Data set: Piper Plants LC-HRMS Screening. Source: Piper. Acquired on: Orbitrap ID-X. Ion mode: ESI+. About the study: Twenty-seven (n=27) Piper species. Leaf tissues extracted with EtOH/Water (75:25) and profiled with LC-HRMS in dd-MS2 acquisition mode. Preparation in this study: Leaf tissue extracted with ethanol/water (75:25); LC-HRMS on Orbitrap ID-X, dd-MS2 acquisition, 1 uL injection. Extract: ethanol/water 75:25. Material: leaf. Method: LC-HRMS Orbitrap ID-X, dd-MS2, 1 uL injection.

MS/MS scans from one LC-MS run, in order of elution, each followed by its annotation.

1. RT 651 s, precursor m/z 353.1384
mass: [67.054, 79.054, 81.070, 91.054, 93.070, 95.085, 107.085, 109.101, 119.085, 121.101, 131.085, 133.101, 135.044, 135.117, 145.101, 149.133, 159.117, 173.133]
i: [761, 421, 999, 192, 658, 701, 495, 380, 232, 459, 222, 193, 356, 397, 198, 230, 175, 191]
assignment: ["C5H7+", "C6H7+", "C6H9+", "C7H7+", "C7H9+", "C7H11+", "C8H11+", "C8H13+", "C9H11+", "C9H13+", "C10H11+", "C10H13+", "C8H7O2+", "C10H15+", "C11H13+", null, "C12H15+", "C13H17+"]
Call: Ion formula probably C21H21O5+. (p = 0.52)

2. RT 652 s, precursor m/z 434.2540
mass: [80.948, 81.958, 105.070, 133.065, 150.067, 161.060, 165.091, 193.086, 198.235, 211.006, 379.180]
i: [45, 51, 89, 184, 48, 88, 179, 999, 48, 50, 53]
assignment: [null, null, "C8H9+", "C9H9O+", null, "C10H9O2+", "C10H13O2+", "C11H13O3+", null, null, null]
Call: Ion C24H36NO6+, likely [M+NH4]+ of C24H32O6; structure open. (p = 0.96).
Chance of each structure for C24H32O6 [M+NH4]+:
- C=CCc1cc(OC)c(OC(C)C(OCC)c2ccc(OC)c(OC)c2)c(OC)c1 (in silico), p=0.13
- C=CCc1cc(OC)c(OC(C)C(OC(C)C)c2ccc(O)c(OC)c2)c(OC)c1, p=0.13
- something else, p=0.74

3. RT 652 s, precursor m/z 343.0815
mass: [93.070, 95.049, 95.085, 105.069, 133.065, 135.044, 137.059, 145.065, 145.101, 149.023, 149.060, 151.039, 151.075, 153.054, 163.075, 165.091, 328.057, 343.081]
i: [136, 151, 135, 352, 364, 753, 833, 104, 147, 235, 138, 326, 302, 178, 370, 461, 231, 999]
assignment: ["C7H9+", "C6H7O+", null, "C8H9+", "C9H9O+", "C8H7O2+", "C8H9O2+", "C10H9O+", null, "C8H5O3+", "C9H9O2+", "C8H7O3+", null, "C8H9O3+", "C10H11O2+", null, "C17H12O7+•", "C18H15O7+ precursor"]
Call: Ion C18H15O7+, likely [M+H]+ of C18H14O7; structure open. (p = 0.83)

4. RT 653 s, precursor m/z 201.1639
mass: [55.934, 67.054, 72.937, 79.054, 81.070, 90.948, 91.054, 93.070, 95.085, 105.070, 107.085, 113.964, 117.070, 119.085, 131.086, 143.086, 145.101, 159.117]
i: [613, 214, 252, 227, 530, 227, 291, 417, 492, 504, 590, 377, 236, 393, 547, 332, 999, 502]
assignment: [null, "C5H7+", null, "C6H7+", "C6H9+", null, "C7H7+", "C7H9+", "C7H11+", "C8H9+", "C8H11+", null, "C9H9+", "C9H11+", "C10H11+", "C11H11+", "C11H13+", "C12H15+"]
Call: Ion formula C15H21+; adduct and structure open. (p = 1.00)

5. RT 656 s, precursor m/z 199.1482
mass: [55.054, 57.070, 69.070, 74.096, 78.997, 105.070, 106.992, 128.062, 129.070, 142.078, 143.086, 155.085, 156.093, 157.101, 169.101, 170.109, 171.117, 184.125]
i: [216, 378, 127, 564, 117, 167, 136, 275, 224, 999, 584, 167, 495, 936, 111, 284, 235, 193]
assignment: ["C4H7+", "C4H9+", "C5H9+", null, null, "C8H9+", null, "C10H8+•", "C10H9+", "C11H10+•", "C11H11+", "C12H11+", "C12H12+•", "C12H13+", "C13H13+", "C13H14+•", "C13H15+", "C14H16+•"]
Call: Ion formula C15H19+; adduct and structure open. (p = 1.00)

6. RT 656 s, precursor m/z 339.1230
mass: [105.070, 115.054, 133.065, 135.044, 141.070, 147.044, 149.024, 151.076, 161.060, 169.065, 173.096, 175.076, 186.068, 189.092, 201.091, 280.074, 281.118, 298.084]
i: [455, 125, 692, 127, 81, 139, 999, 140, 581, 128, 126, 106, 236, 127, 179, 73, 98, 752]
assignment: ["C8H9+", "C9H7+", "C9H9O+", "C8H7O2+", "C11H9+", "C9H7O2+", "C8H5O3+", "C9H11O2+", "C10H9O2+", "C12H9O+", "C12H13O+", "C11H11O2+", "C12H10O2+•", "C12H13O2+", "C13H13O2+", null, null, "C17H14O5+•"]
Call: Ion formula C20H19O5+; adduct and structure open. (p = 0.92)

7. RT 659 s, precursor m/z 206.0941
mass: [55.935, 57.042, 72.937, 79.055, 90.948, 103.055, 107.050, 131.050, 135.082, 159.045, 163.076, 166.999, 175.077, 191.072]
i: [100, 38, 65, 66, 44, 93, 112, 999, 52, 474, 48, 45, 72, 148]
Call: No confident match or formula.

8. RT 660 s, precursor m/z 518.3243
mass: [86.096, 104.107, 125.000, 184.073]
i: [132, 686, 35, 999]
assignment: ["C5H12N+", "C5H14NO+", null, "C5H15NO4P+"]
Call: LPC 18:3, C26H48NO7P, [M+H]+; lysophosphatidylcholine by its class-specific fragments.

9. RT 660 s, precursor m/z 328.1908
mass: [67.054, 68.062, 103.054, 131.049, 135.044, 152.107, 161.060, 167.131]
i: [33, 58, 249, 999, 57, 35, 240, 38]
assignment: [null, null, "C8H7+", "C9H7O+", "C8H7O2+", null, "C10H9O2+", null]
Call: Ion formula C20H26NO3+; adduct and structure open. Likely class: Benzodioxoles. (p = 1.00)

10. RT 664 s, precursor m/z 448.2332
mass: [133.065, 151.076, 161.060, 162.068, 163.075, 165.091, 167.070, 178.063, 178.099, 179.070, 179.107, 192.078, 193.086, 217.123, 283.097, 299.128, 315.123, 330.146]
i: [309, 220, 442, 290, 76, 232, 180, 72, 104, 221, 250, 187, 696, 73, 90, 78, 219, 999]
assignment: ["C9H9O+", "C9H11O2+", "C10H9O2+", "C10H10O2+•", "C10H11O2+", "C10H13O2+", "C9H11O3+", null, "C11H14O2+•", "C10H11O3+", "C11H15O2+", "C11H12O3+•", "C11H13O3+", "C14H17O2+", null, "C18H19O4+", "C18H19O5+", "C19H22O5+•"]
Call: Ion formula C24H34NO7+; adduct and structure open. (p = 1.00)

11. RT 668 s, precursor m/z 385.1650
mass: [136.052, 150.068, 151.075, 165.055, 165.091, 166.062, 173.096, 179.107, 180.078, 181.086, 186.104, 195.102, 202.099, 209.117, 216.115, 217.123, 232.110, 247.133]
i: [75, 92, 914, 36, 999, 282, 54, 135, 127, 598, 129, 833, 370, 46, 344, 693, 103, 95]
assignment: [null, null, "C9H11O2+", null, "C10H13O2+", "C9H10O3+•", "C12H13O+", "C11H15O2+", "C10H12O3+•", "C10H13O3+", "C13H14O+•", "C11H15O3+", "C13H14O2+•", "C12H17O3+", "C14H16O2+•", "C14H17O2+", "C14H16O3+•", "C15H19O3+"]
Call: Ion formula probably C22H25O6+. (p = 0.69)

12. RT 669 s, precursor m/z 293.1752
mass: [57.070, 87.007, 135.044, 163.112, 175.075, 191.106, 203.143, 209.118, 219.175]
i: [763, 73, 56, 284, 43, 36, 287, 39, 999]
assignment: ["C4H9+", "C3H3O3+", "C8H7O2+", "C11H15O+", "C11H11O2+", null, "C14H19O+", null, "C15H23O+"]
Call: Ion C17H25O4+, likely [M+H]+ of C17H24O4; structure open. (p = 0.99).
Chance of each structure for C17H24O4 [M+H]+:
- 3-(3,5-ditert-butyl-4-hydroxyphenyl)-2-oxopropanoic acid, CC(C)(C)c1cc(CC(=O)C(=O)O)cc(C(C)(C)C)c1O, p=0.48
- something else, p=0.52

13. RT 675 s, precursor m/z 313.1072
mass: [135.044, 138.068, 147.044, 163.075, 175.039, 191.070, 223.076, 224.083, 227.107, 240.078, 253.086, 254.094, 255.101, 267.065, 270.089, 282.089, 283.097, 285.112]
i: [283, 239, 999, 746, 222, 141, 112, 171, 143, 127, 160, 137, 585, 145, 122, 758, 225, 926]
assignment: ["C8H7O2+", "C8H10O2+•", "C9H7O2+", "C10H11O2+", "C10H7O3+", "C11H11O3+", "C15H11O2+", "C15H12O2+•", "C15H15O2+", "C15H12O3+•", "C16H13O3+", "C16H14O3+•", "C16H15O3+", "C16H11O4+", "C16H14O4+•", "C17H14O4+•", "C17H15O4+", "C17H17O4+"]
Call: Ion formula C18H17O5+; adduct and structure open. (p = 1.00)

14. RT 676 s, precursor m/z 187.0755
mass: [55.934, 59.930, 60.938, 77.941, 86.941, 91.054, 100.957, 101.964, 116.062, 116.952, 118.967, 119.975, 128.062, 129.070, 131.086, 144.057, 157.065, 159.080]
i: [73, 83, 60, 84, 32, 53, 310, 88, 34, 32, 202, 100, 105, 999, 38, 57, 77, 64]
assignment: [null, null, null, null, null, "C7H7+", null, null, null, null, null, null, "C10H8+•", "C10H9+", null, null, "C11H9O+", "C11H11O+"]
Call: Ion formula C12H11O2+; adduct and structure open. (p = 0.98)

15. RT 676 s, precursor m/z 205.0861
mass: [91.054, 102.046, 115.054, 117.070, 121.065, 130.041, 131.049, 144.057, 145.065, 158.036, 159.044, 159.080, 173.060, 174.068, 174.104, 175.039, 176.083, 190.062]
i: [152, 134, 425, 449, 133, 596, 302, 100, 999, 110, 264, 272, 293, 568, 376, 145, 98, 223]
assignment: ["C7H7+", "C8H6+•", "C9H7+", "C9H9+", "C8H9O+", "C9H6O+•", "C9H7O+", "C10H8O+•", "C10H9O+", "C10H6O2+•", "C10H7O2+", "C11H11O+", "C11H9O2+", "C11H10O2+•", null, "C10H7O3+", null, "C11H10O3+•"]
Call: Ion formula C12H13O3+; adduct and structure open. (p = 1.00)

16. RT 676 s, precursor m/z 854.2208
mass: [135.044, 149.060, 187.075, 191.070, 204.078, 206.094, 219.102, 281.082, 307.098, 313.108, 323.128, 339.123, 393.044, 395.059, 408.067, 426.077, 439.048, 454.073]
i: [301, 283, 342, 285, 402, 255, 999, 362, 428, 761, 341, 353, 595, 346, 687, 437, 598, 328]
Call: No confident match or formula.

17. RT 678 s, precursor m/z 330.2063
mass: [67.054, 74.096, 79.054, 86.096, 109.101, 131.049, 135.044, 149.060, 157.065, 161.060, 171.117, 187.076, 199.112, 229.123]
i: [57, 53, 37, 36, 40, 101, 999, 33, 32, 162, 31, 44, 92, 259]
assignment: ["C5H7+", "C4H12N+", null, null, "C8H13+", "C9H7O+", "C8H7O2+", null, null, "C10H9O2+", null, "C12H11O2+", "C14H15O+", "C15H17O2+"]
Call: Ion formula C20H28NO3+; adduct and structure open. Likely class: Benzodioxoles. (p = 1.00)

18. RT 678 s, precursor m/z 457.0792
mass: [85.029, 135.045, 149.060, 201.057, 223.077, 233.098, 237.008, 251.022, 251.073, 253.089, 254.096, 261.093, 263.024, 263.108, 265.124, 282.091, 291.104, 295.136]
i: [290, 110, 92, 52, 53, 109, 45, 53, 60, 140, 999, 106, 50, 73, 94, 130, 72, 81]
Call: Not annotated.

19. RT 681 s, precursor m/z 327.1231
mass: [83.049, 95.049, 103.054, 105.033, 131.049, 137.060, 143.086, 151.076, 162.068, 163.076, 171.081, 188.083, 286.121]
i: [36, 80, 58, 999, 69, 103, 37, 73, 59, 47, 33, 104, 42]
assignment: [null, "C6H7O+", "C8H7+", "C7H5O+", "C9H7O+", "C8H9O2+", null, "C9H11O2+", null, "C10H11O2+", null, "C12H12O2+•", null]
Call: Ion formula C19H19O5+; adduct and structure open. (p = 0.98).
Chance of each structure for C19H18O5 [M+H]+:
- [3-(benzoyloxymethyl)oxetan-3-yl]methyl benzoate, O=C(OCC1(COC(=O)c2ccccc2)COC1)c1ccccc1, p=0.06
- [(2S,4R)-4-benzoyloxyoxolan-2-yl]methyl benzoate, O=C(OCC1CC(OC(=O)c2ccccc2)CO1)c1ccccc1, p=0.05
- something else, p=0.89

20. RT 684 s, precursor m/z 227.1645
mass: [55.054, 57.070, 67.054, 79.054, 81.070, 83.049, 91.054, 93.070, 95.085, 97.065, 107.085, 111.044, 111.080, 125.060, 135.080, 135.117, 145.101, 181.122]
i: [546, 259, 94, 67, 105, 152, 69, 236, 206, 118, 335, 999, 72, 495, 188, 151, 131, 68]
assignment: ["C4H7+", "C4H9+", "C5H7+", "C6H7+", "C6H9+", "C5H7O+", "C7H7+", "C7H9+", "C7H11+", "C6H9O+", "C8H11+", "C6H7O2+", "C7H11O+", "C7H9O2+", null, "C10H15+", "C11H13+", "C11H17O2+"]
Call: Ion C13H23O3+, likely [M+H]+ of C13H22O3; structure open. (p = 0.97)

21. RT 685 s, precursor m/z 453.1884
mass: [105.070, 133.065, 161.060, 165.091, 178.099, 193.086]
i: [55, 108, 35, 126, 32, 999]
assignment: ["C8H9+", "C9H9O+", "C10H9O2+", "C10H13O2+", null, "C11H13O3+"]
Call: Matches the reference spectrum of 2-(4-Allyl-2,6-dimethoxyphenoxy)-1-(3,4-dimethoxyphenyl)propyl acetate. Formula C24H30O7, ion [M+Na]+, structure C=CCc1cc(OC)c(OC(C)C(OC(C)=O)c2ccc(OC)c(OC)c2)c(OC)c1.

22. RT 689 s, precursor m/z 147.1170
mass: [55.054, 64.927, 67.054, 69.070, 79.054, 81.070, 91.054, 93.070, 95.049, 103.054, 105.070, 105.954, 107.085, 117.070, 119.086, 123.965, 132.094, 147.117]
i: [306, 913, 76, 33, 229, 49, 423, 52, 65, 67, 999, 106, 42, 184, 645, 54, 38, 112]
assignment: ["C4H7+", null, "C5H7+", null, "C6H7+", "C6H9+", "C7H7+", "C7H9+", null, "C8H7+", "C8H9+", null, "C8H11+", "C9H9+", "C9H11+", null, null, "C11H15+ precursor"]
Call: Ion formula C11H15+; adduct and structure open. (p = 0.98)

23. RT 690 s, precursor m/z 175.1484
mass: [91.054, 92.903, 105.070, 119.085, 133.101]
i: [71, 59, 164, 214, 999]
assignment: ["C7H7+", null, "C8H9+", "C9H11+", "C10H13+"]
Call: Ion formula C13H19+; adduct and structure open. (p = 0.99)

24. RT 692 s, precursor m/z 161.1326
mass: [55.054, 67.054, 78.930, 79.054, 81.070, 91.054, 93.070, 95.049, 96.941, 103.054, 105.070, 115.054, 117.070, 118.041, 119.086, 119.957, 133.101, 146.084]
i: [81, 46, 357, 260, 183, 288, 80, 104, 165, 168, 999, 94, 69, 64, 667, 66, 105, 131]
assignment: ["C4H7+", "C5H7+", null, "C6H7+", "C6H9+", "C7H7+", "C7H9+", null, null, "C8H7+", "C8H9+", null, "C9H9+", null, "C9H11+", null, "C10H13+", null]
Call: Ion formula C12H17+; adduct and structure open. (p = 1.00)

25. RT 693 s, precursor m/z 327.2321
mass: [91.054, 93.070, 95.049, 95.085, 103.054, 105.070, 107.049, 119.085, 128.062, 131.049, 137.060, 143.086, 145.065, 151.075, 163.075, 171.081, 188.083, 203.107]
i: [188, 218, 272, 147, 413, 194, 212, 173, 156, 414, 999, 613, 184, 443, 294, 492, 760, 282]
assignment: ["C7H7+", "C7H9+", "C6H7O+", "C7H11+", "C8H7+", "C8H9+", "C7H7O+", "C9H11+", "C10H8+•", "C9H7O+", "C8H9O2+", "C11H11+", "C10H9O+", "C9H11O2+", "C10H11O2+", "C12H11O+", "C12H12O2+•", "C13H15O2+"]
Call: Ion formula probably C22H31O2+. (p = 0.69)

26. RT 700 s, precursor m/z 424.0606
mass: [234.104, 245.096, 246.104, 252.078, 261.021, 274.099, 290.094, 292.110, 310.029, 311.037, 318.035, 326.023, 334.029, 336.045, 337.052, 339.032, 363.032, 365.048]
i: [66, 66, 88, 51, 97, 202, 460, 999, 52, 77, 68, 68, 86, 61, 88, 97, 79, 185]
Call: Not annotated.

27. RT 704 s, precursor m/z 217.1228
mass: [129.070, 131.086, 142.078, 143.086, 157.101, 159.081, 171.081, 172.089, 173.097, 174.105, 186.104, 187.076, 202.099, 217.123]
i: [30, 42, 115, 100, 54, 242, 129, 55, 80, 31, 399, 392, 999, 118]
assignment: [null, "C10H11+", "C11H10+•", "C11H11+", "C12H13+", "C11H11O+", "C12H11O+", null, "C12H13O+", null, "C13H14O+•", "C12H11O2+", "C13H14O2+•", "C14H17O2+ precursor"]
Call: Ion C14H17O2+, likely [M+H]+ of C14H16O2; structure open. (p = 0.96)

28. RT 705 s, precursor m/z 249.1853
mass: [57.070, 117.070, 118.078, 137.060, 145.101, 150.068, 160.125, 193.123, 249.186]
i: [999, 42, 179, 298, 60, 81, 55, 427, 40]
assignment: ["C4H9+", "C9H9+", "C9H10+•", "C8H9O2+", "C11H13+", null, null, "C12H17O2+", "C16H25O2+ precursor"]
Call: Ion formula C16H25O2+; adduct and structure open. (p = 1.00)

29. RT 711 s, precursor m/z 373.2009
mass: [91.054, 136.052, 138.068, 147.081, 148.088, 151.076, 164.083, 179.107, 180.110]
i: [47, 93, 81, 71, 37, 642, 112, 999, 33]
assignment: ["C7H7+", null, null, "C10H11O+", null, "C9H11O2+", "C10H12O2+•", "C11H15O2+", null]
Call: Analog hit: a known compound | COc1ccc(CC(C)Oc2ccc(C=CC=O)cc2OC)cc1OC | [M+H]+ | delta +16.0313 | +CH4. Likely C22H28O5, observed as [M+H]+. The link is tentative.
